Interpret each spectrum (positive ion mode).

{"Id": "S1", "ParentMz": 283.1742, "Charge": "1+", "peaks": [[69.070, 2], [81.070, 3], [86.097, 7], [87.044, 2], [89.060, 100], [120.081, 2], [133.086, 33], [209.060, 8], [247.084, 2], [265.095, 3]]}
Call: Best structure, with high confidence: Hexaethylene glycol, OCCOCCOCCOCCOCCOCCO (C12H26O7, [M+H]+). Likely class: Organooxygen compounds. It comes off at 2.8 min.
Possible structures for C12H26O7 [M+H]+ (probability): 0.91 Hexaethylene glycol, OCCOCCOCCOCCOCCOCCO; 0.09 not listed
Peak assignments: 133.086: C6H13O3+ (*CCOCCOCCO); 89.060: C4H9O2+ (*CCOCCO)

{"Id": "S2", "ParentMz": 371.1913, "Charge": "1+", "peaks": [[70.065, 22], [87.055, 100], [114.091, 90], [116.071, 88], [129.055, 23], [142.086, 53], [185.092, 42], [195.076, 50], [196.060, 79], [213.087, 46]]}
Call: C16H27N4O6+; most likely C16H26N4O6 as [M+H]+. No structure assigned. It comes off at 2.8 min.
Possible structures for C16H26N4O6 [M+H]+ (probability): 0.10 CC(=O)NC(C(=O)NC(CC(N)=O)C(=O)N1CCCC1C(=O)O)C(C)C (in silico); 0.90 not listed
Peak assignments: 213.087: C9H13N2O4+; 196.060: C9H10NO4+; 195.076: C9H11N2O3+; 185.092: C8H13N2O3+; 142.086: C7H12NO2+; 129.055: C6H9O3+; 116.071: C5H10NO2+; 114.091: C6H12NO+; 87.055: C3H7N2O+; 70.065: C4H8N+

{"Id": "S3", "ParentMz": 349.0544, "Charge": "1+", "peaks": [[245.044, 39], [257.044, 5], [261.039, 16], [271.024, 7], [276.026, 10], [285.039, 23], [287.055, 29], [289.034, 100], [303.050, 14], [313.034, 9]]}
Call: Composition C16H13O9+; not identified further. It comes off at 2.9 min.
Peak assignments: 313.034: C16H9O7+; 303.050: C15H11O7+; 289.034: C14H9O7+; 287.055: C15H11O6+; 285.039: C15H9O6+; 276.026: C13H8O7+•; 261.039: C13H9O6+; 257.044: C14H9O5+; 245.044: C13H9O5+

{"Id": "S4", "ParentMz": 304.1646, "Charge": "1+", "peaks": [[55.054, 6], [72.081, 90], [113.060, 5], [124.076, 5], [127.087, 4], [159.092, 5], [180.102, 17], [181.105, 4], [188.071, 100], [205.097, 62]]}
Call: [M+H]+ of Val-trp (C16H21N3O3); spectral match. C(=O)(NC(Cc1c[nH]c2ccccc12)C(=O)O)C(N)C(C)C. It comes off at 3.1 min.
Peak assignments: 205.097: C11H13N2O2+ (*NC(Cc1c[nH]c2ccccc12)C(=O)O); 188.071: C11H10NO2+ (*C(Cc1c[nH]c2ccccc12)C(=O)O); 180.102: C10H14NO2+; 159.092: C10H11N2+ tryptophan immonium; 127.087: C6H11N2O+; 72.081: C4H10N+ valine immonium; 55.054: C4H7+

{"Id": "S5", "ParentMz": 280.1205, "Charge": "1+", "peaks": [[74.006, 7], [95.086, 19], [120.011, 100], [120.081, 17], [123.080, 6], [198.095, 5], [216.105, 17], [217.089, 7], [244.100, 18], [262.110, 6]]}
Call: C11H22NO5S+; most likely C11H21NO5S as [M+H]+. No structure assigned. Likely class: Carboxylic acids and derivatives. It comes off at 3.2 min.
Possible structures for C11H21NO5S [M+H]+ (probability): 0.15 CCCCCC(O)C(SCC(N)C(=O)O)C(=O)O (in silico); 0.85 not listed
Peak assignments: 262.110: C11H20NO4S+; 244.100: C11H18NO3S+; 217.089: C10H17O3S+; 216.105: C10H18NO2S+; 198.095: C10H16NOS+; 123.080: C8H11O+; 120.081: C8H10N+; 120.011: C3H6NO2S+; 95.086: C7H11+; 74.006: C2H4NS+

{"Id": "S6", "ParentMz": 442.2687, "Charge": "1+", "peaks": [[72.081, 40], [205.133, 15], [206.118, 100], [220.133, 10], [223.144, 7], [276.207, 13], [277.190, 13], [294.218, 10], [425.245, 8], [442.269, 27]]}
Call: C25H36N3O4+; most likely C25H35N3O4 as [M+H]+. No structure assigned. Likely class: Phenols. It comes off at 3.2 min.
Possible structures for C25H35N3O4 [M+H]+ (probability): 0.17 NCCCCN(CCCNC(=O)CCc1ccc(O)cc1)C(=O)CCc1ccc(O)cc1 (in silico); 0.03 O=C(CCc1ccc(O)cc1)NCCCCNCCCNC(=O)CCc1ccc(O)cc1 (in silico); 0.80 not listed
Peak assignments: 442.269: C25H36N3O4+ precursor; 425.245: C25H33N2O4+; 294.218: C16H28N3O2+; 277.190: C16H25N2O2+; 276.207: C16H26N3O+; 223.144: C12H19N2O2+; 220.133: C13H18NO2+; 206.118: C12H16NO2+; 205.133: C12H17N2O+; 72.081: C4H10N+

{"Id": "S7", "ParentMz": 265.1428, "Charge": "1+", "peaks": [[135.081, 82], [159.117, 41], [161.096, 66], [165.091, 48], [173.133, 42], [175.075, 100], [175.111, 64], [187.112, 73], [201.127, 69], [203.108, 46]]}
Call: Composition C15H21O4+; not identified further. It comes off at 3.2 min.
Peak assignments: 201.127: C14H17O+; 187.112: C13H15O+; 175.111: C12H15O+; 175.075: C11H11O2+; 173.133: C13H17+; 165.091: C10H13O2+; 161.096: C11H13O+; 159.117: C12H15+; 135.081: C9H11O+

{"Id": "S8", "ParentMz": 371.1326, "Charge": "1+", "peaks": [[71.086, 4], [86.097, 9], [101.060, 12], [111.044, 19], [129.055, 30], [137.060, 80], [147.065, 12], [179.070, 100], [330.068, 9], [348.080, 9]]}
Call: C17H23O9+; most likely C17H22O9 as [M+H]+. No structure assigned. Likely class: Organooxygen compounds. It comes off at 3.2 min.
Peak assignments: 179.070: C10H11O3+; 147.065: C6H11O4+; 137.060: C8H9O2+; 129.055: C6H9O3+; 111.044: C6H7O2+; 101.060: C5H9O2+; 71.086: C5H11+

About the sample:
Organism: Nasua nasua
Instrument: Q Exactive
This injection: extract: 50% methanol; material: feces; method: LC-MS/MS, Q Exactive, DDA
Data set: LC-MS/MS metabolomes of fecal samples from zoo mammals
